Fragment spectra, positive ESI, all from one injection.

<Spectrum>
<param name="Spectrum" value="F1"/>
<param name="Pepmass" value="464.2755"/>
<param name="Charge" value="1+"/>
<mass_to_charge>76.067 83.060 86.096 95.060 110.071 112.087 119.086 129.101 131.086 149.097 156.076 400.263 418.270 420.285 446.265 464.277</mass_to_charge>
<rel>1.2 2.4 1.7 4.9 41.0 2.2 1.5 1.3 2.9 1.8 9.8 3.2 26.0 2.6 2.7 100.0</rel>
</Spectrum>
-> Likely formula C24H37N3O6 ([M+H]+, ion C24H38N3O6+). Class: Carboxylic acids and derivatives. Retention 7.9 min. CE 32.
Assigned peaks: m/z 83.060 C4H7N2+; m/z 86.096 C5H12N+; m/z 95.060 C5H7N2+; m/z 110.071 C5H8N3+; m/z 112.087 C5H10N3+; m/z 131.086 C10H11+; m/z 156.076 C6H10N3O2+; m/z 418.270 C23H36N3O4+; m/z 420.285 C23H38N3O4+; m/z 446.265 C24H36N3O5+; m/z 464.277 C24H38N3O6+ (precursor)

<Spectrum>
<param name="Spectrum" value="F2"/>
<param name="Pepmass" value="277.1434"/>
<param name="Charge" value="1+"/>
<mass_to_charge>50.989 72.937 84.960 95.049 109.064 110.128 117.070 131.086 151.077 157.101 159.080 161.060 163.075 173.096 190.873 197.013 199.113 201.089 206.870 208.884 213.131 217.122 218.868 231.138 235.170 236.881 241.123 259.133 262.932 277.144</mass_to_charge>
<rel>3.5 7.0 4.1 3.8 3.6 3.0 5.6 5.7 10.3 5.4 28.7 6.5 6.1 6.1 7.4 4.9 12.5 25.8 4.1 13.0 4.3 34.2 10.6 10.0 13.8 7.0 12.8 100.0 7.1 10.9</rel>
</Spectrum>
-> Ion formula C16H21O4+; adduct and structure open. Retention 8.0 min. CE 32.
Assigned peaks: m/z 117.070 C9H9+; m/z 131.086 C10H11+; m/z 157.101 C12H13+; m/z 159.080 C11H11O+; m/z 161.060 C10H9O2+; m/z 163.075 C10H11O2+; m/z 173.096 C12H13O+; m/z 199.113 C14H15O+; m/z 217.122 C14H17O2+; m/z 231.138 C15H19O2+; m/z 241.123 C16H17O2+; m/z 259.133 C16H19O3+; m/z 277.144 C16H21O4+ (precursor)

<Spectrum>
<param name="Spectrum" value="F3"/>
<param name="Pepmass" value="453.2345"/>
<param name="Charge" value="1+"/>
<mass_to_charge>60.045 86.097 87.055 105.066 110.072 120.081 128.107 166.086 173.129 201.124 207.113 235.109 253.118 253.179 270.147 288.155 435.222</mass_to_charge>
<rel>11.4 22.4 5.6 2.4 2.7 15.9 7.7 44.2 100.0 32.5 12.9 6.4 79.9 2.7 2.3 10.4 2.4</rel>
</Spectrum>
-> Likely formula C21H32N4O7 ([M+H]+, ion C21H33N4O7+). Retention 8.0 min. CE 32.
Chance of each structure for C21H32N4O7 [M+H]+: 0.15 CCC(C)C(NC(=O)C(N)CO)C(=O)NC(CO)C(=O)NC(Cc1ccccc1)C(=O)O (in silico); 0.03 CC(C)CC(NC(=O)C(N)CO)C(=O)NC(CO)C(=O)NC(Cc1ccccc1)C(=O)O (in silico); 0.82 something else
Assigned peaks: m/z 60.045 C2H6NO+; m/z 86.097 C5H12N+; m/z 87.055 C3H7N2O+; m/z 120.081 C8H10N+; m/z 128.107 C7H14NO+; m/z 166.086 C9H12NO2+; m/z 173.129 C8H17N2O2+; m/z 201.124 C9H17N2O3+; m/z 207.113 C11H15N2O2+; m/z 235.109 C12H15N2O3+; m/z 253.118 C12H17N2O4+; m/z 288.155 C12H22N3O5+

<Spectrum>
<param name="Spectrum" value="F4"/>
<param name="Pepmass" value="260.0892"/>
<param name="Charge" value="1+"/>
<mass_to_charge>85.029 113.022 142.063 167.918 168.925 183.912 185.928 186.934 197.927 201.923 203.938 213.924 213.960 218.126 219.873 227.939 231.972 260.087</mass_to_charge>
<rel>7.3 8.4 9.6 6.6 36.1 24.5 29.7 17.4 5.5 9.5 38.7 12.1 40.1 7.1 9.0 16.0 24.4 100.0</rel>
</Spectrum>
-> Not annotated. Retention 8.0 min. CE 32.

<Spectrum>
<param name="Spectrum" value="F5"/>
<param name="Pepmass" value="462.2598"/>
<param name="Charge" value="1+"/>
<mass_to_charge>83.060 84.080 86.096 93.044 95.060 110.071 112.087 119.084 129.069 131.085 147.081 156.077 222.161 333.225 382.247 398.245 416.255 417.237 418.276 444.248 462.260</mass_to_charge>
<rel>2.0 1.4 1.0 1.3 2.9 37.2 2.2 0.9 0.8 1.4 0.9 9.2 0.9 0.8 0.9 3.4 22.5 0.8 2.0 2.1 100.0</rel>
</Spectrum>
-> Likely formula C24H35N3O6 ([M+H]+, ion C24H36N3O6+). Retention 8.0 min. CE 32.
Assigned peaks: m/z 83.060 C4H7N2+; m/z 95.060 C5H7N2+; m/z 110.071 C5H8N3+; m/z 112.087 C5H10N3+; m/z 156.077 C6H10N3O2+; m/z 398.245 C23H32N3O3+; m/z 416.255 C23H34N3O4+; m/z 444.248 C24H34N3O5+; m/z 462.260 C24H36N3O6+ (precursor)

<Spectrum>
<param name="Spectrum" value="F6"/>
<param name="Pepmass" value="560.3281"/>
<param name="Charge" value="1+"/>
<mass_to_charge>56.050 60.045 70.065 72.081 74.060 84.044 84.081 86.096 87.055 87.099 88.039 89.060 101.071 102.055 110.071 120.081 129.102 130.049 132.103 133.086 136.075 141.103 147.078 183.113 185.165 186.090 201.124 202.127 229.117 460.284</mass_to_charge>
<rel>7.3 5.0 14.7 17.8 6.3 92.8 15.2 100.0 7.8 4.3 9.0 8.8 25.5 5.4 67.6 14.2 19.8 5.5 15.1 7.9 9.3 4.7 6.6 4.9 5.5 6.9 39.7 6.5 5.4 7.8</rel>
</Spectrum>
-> Ion formula C24H50NO13+; adduct and structure open. Another ion of the same compound would help confirm this. Retention 8.0 min. CE 32.
Assigned peaks: m/z 89.060 C4H9O2+; m/z 133.086 C6H13O3+

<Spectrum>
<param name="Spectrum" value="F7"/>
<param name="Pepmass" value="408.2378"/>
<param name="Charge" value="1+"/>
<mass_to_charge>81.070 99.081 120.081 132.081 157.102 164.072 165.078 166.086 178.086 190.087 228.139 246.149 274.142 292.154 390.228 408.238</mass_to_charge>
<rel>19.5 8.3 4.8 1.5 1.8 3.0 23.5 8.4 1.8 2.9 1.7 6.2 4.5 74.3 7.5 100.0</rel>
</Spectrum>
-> Ion formula C22H34NO6+; adduct and structure open. Retention 8.0 min. CE 32.
Assigned peaks: m/z 81.070 C6H9+; m/z 99.081 C6H11O+; m/z 120.081 C8H10N+; m/z 165.078 C9H11NO2+•; m/z 166.086 C9H12NO2+; m/z 246.149 C15H20NO2+; m/z 292.154 C16H22NO4+; m/z 390.228 C22H32NO5+; m/z 408.238 C22H34NO6+ (precursor)

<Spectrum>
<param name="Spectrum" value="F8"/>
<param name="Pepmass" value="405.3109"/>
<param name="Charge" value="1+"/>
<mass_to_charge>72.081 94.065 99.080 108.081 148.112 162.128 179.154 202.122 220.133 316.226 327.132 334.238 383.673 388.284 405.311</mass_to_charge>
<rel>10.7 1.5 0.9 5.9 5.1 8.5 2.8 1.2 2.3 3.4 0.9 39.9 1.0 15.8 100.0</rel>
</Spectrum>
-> Ion formula C24H41N2O3+; adduct and structure open. Retention 8.1 min. CE 32.
Assigned peaks: m/z 72.081 C4H10N+; m/z 108.081 C7H10N+; m/z 148.112 C10H14N+; m/z 162.128 C11H16N+; m/z 179.154 C11H19N2+; m/z 220.133 C13H18NO2+; m/z 316.226 C20H30NO2+; m/z 334.238 C20H32NO3+; m/z 388.284 C24H38NO3+; m/z 405.311 C24H41N2O3+ (precursor)

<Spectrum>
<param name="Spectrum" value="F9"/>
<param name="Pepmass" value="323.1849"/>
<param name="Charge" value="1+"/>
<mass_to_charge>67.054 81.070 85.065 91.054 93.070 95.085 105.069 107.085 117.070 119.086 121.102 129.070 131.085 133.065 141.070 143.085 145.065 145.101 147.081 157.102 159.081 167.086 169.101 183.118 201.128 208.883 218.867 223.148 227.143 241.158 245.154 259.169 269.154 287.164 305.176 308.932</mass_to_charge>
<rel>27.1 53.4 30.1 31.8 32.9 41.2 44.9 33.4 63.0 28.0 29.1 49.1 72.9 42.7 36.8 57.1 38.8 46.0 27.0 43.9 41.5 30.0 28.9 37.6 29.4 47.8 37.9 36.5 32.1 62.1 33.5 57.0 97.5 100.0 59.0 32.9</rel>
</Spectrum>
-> Ion formula C18H27O5+; adduct and structure open. Retention 8.1 min. CE 32.
Assigned peaks: m/z 67.054 C5H7+; m/z 81.070 C6H9+; m/z 85.065 C5H9O+; m/z 91.054 C7H7+; m/z 93.070 C7H9+; m/z 95.085 C7H11+; m/z 105.069 C8H9+; m/z 107.085 C8H11+; m/z 117.070 C9H9+; m/z 119.086 C9H11+; m/z 121.102 C9H13+; m/z 129.070 C10H9+; m/z 131.085 C10H11+; m/z 133.065 C9H9O+; m/z 141.070 C11H9+; m/z 143.085 C11H11+; m/z 145.065 C10H9O+; m/z 145.101 C11H13+; m/z 147.081 C10H11O+; m/z 157.102 C12H13+; m/z 159.081 C11H11O+; m/z 167.086 C13H11+; m/z 169.101 C13H13+; m/z 201.128 C14H17O+; m/z 223.148 C17H19+; m/z 227.143 C16H19O+; m/z 241.158 C17H21O+; m/z 245.154 C16H21O2+; m/z 259.169 C17H23O2+; m/z 269.154 C18H21O2+; m/z 287.164 C18H23O3+; m/z 305.176 C18H25O4+

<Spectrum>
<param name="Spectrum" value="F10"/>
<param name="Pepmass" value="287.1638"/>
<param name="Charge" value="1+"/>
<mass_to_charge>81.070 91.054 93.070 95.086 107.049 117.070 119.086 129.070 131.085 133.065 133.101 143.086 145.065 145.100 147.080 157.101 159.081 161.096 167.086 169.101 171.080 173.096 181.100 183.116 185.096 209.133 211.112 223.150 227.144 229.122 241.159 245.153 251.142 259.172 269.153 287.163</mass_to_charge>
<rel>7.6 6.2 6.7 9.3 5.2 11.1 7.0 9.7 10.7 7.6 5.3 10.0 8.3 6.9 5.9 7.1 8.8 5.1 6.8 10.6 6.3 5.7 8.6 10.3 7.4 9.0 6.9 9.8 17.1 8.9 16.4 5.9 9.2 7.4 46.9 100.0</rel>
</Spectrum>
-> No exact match. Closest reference: Prostaglandin E2, CCCCCC(O)C=CC1C(O)CC(=O)C1CC=CCCCC(=O)O ([M+H-2H2O]+ 317.2111), shifted by -30.0470 (-C2H6). That gives C18H23O3+. The link is tentative. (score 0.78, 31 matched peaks) Co-elutes with F9, which gives this ion as a fragment: possibly formed in the source. Retention 8.1 min. CE 32.
Assigned peaks: m/z 81.070 C6H9+; m/z 91.054 C7H7+; m/z 93.070 C7H9+; m/z 95.086 C7H11+; m/z 117.070 C9H9+; m/z 119.086 C9H11+; m/z 129.070 C10H9+; m/z 131.085 C10H11+; m/z 133.065 C9H9O+; m/z 133.101 C10H13+; m/z 143.086 C11H11+; m/z 145.065 C10H9O+; m/z 157.101 C12H13+; m/z 159.081 C11H11O+; m/z 169.101 C13H13+; m/z 171.080 C12H11O+; m/z 173.096 C12H13O+; m/z 183.116 C14H15+; m/z 185.096 C13H13O+; m/z 209.133 C16H17+; m/z 211.112 C15H15O+; m/z 227.144 C16H19O+; m/z 241.159 C17H21O+; m/z 269.153 C18H21O2+; m/z 287.163 C18H23O3+ (precursor)

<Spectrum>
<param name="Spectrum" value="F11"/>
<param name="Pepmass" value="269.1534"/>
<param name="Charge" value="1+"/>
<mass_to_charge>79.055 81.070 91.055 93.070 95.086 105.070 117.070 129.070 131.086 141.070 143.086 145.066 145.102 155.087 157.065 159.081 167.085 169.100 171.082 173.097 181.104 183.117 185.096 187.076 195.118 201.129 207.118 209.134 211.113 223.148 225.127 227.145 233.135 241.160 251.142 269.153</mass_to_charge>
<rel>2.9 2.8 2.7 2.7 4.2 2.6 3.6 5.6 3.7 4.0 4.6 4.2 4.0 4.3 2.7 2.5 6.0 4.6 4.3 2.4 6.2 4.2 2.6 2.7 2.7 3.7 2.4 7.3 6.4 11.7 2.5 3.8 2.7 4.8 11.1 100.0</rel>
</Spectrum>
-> Ion formula C18H21O2+; adduct and structure open. Retention 8.1 min. CE 32.
Assigned peaks: m/z 79.055 C6H7+; m/z 81.070 C6H9+; m/z 91.055 C7H7+; m/z 93.070 C7H9+; m/z 95.086 C7H11+; m/z 105.070 C8H9+; m/z 117.070 C9H9+; m/z 129.070 C10H9+; m/z 131.086 C10H11+; m/z 141.070 C11H9+; m/z 143.086 C11H11+; m/z 145.066 C10H9O+; m/z 145.102 C11H13+; m/z 157.065 C11H9O+; m/z 159.081 C11H11O+; m/z 167.085 C13H11+; m/z 173.097 C12H13O+; m/z 183.117 C14H15+; m/z 185.096 C13H13O+; m/z 187.076 C12H11O2+; m/z 207.118 C16H15+; m/z 211.113 C15H15O+; m/z 223.148 C17H19+; m/z 225.127 C16H17O+; m/z 251.142 C18H19O+; m/z 269.153 C18H21O2+ (precursor)

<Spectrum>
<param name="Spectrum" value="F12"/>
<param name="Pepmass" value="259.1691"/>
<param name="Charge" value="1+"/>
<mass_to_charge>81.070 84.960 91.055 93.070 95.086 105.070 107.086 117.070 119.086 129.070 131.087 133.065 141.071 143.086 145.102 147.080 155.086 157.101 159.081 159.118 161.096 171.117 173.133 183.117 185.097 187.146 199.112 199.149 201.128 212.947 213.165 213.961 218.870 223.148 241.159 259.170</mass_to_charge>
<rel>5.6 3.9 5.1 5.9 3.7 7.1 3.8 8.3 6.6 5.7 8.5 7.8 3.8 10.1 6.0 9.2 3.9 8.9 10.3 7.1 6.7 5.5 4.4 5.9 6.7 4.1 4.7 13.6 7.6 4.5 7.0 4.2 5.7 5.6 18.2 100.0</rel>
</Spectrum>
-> Ion formula C17H23O2+; adduct and structure open. May be an in-source fragment of F9. Retention 8.1 min. CE 32.
Assigned peaks: m/z 81.070 C6H9+; m/z 91.055 C7H7+; m/z 93.070 C7H9+; m/z 95.086 C7H11+; m/z 105.070 C8H9+; m/z 107.086 C8H11+; m/z 117.070 C9H9+; m/z 119.086 C9H11+; m/z 129.070 C10H9+; m/z 133.065 C9H9O+; m/z 141.071 C11H9+; m/z 143.086 C11H11+; m/z 145.102 C11H13+; m/z 147.080 C10H11O+; m/z 155.086 C12H11+; m/z 157.101 C12H13+; m/z 159.081 C11H11O+; m/z 159.118 C12H15+; m/z 161.096 C11H13O+; m/z 171.117 C13H15+; m/z 173.133 C13H17+; m/z 183.117 C14H15+; m/z 185.097 C13H13O+; m/z 199.112 C14H15O+; m/z 199.149 C15H19+; m/z 201.128 C14H17O+; m/z 213.165 C16H21+; m/z 223.148 C17H19+; m/z 241.159 C17H21O+; m/z 259.170 C17H23O2+ (precursor)

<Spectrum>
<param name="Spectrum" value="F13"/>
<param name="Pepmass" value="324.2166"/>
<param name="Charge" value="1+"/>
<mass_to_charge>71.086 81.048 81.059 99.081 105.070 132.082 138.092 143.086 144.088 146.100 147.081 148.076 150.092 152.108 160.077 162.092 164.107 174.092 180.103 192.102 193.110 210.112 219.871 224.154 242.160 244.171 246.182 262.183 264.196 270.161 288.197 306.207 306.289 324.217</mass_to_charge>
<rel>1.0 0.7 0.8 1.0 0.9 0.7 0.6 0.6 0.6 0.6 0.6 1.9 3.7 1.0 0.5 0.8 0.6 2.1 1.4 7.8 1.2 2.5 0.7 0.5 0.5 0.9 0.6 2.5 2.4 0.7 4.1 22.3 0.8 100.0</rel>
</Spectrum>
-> Ion formula C18H30NO4+; adduct and structure open. Retention 8.1 min. CE 32.
Assigned peaks: m/z 71.086 C5H11+; m/z 99.081 C6H11O+; m/z 105.070 C8H9+; m/z 148.076 C9H10NO+; m/z 150.092 C9H12NO+; m/z 152.108 C9H14NO+; m/z 174.092 C11H12NO+; m/z 180.103 C10H14NO2+; m/z 192.102 C11H14NO2+; m/z 210.112 C11H16NO3+; m/z 264.196 C16H26NO2+; m/z 288.197 C18H26NO2+; m/z 306.207 C18H28NO3+; m/z 324.217 C18H30NO4+ (precursor)

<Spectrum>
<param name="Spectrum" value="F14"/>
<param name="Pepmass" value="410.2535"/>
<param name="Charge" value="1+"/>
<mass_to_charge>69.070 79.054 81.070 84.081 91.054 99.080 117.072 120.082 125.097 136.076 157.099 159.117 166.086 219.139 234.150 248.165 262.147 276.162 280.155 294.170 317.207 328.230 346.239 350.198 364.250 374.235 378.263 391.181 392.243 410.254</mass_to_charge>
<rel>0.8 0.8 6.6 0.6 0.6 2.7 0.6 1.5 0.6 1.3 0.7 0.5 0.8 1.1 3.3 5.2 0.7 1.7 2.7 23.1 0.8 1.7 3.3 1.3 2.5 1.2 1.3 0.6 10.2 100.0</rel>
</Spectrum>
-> Ion formula C22H36NO6+; adduct and structure open. Retention 8.1 min. CE 32.
Assigned peaks: m/z 81.070 C6H9+; m/z 99.080 C6H11O+; m/z 120.082 C8H10N+; m/z 136.076 C8H10NO+; m/z 248.165 C15H22NO2+; m/z 280.155 C15H22NO4+; m/z 294.170 C16H24NO4+; m/z 346.239 C21H32NO3+; m/z 350.198 C19H28NO5+; m/z 364.250 C21H34NO4+; m/z 392.243 C22H34NO5+; m/z 410.254 C22H36NO6+ (precursor)

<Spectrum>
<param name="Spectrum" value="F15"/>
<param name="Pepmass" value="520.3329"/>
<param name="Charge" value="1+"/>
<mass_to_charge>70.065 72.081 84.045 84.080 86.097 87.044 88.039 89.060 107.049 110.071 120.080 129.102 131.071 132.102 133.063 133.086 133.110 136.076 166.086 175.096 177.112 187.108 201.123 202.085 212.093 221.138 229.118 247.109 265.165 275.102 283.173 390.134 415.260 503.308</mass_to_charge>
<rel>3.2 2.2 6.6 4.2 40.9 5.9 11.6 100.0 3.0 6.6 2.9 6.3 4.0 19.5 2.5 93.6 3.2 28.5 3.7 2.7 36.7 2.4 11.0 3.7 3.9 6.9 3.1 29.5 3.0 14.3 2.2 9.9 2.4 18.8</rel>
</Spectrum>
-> Ion formula C22H50NO12+; adduct and structure open. Class: Organooxygen compounds. Retention 8.1 min. CE 32.
Assigned peaks: m/z 87.044 C4H7O2+; m/z 89.060 C4H9O2+; m/z 133.086 C6H13O3+; m/z 177.112 C8H17O4+; m/z 221.138 C10H21O5+; m/z 503.308 C22H47O12+

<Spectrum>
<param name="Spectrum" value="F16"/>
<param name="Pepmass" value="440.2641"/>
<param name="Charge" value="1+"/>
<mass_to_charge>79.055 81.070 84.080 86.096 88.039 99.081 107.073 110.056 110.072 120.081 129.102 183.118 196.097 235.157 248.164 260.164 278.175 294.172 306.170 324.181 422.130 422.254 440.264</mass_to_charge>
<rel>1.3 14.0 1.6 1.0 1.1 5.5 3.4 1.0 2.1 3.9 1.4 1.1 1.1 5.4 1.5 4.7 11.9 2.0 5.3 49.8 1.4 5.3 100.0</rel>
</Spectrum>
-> The ion is best explained as C23H38NO7+. Retention 8.2 min. CE 32.
Assigned peaks: m/z 81.070 C6H9+; m/z 99.081 C6H11O+; m/z 120.081 C8H10N+; m/z 235.157 C14H21NO2+•; m/z 278.175 C16H24NO3+; m/z 306.170 C17H24NO4+; m/z 324.181 C17H26NO5+; m/z 422.254 C23H36NO6+; m/z 440.264 C23H38NO7+ (precursor)

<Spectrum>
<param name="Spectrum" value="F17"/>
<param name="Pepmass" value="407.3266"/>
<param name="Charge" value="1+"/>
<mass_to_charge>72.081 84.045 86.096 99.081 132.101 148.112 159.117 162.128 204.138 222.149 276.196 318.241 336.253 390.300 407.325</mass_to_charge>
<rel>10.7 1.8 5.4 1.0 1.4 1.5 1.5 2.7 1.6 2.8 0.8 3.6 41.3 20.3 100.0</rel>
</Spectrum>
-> Ion formula C24H43N2O3+; adduct and structure open. Retention 8.2 min. CE 32.
Assigned peaks: m/z 72.081 C4H10N+; m/z 84.045 C4H6NO+; m/z 86.096 C5H12N+; m/z 162.128 C11H16N+; m/z 222.149 C13H20NO2+; m/z 336.253 C20H34NO3+; m/z 390.300 C24H40NO3+; m/z 407.325 C24H43N2O3+ (precursor)

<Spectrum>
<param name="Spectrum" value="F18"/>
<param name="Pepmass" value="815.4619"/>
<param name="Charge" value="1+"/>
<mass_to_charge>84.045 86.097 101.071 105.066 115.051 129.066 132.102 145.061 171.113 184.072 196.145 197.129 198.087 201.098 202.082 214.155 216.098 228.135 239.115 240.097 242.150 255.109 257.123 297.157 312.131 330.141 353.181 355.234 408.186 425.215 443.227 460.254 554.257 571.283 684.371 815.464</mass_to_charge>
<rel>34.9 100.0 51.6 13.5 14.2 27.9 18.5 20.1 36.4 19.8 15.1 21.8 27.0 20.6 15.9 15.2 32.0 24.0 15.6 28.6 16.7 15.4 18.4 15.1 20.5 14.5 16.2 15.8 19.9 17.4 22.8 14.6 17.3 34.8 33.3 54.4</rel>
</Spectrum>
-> Likely formula C35H62N10O12 ([M+H]+, ion C35H63N10O12+). Retention 8.2 min. CE 32.
Assigned peaks: m/z 84.045 C4H6NO+; m/z 86.097 C5H12N+; m/z 101.071 C4H9N2O+; m/z 105.066 C3H9N2O2+; m/z 115.051 C4H7N2O2+; m/z 129.066 C5H9N2O2+; m/z 132.102 C6H14NO2+; m/z 145.061 C5H9N2O3+; m/z 171.113 C8H15N2O2+; m/z 184.072 C7H10N3O3+; m/z 196.145 C10H18N3O+; m/z 197.129 C10H17N2O2+; m/z 198.087 C8H12N3O3+; m/z 201.098 C7H13N4O3+; m/z 202.082 C7H12N3O4+; m/z 214.155 C10H20N3O2+; m/z 216.098 C8H14N3O4+; m/z 228.135 C10H18N3O3+; m/z 239.115 C12H17NO4+•; m/z 240.097 C10H14N3O4+; m/z 242.150 C11H20N3O3+; m/z 255.109 C10H15N4O4+; m/z 257.123 C9H21O8+; m/z 330.141 C12H20N5O6+; m/z 408.186 C17H30NO10+; m/z 554.257 C23H36N7O9+; m/z 571.283 C23H39N8O9+; m/z 815.464 C35H63N10O12+ (precursor)

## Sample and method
Instrument: Thermo Q Exactive HF-X Orbitrap
Study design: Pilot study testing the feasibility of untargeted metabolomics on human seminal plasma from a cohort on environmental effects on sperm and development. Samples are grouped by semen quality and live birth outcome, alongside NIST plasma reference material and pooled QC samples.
This injection: run type: pooled QC; material: Seminal plasma; chromatography: Reversed phase; Acquity UPLC HSS T3 C18 (100 x 2.1mm, 1.8um)
Data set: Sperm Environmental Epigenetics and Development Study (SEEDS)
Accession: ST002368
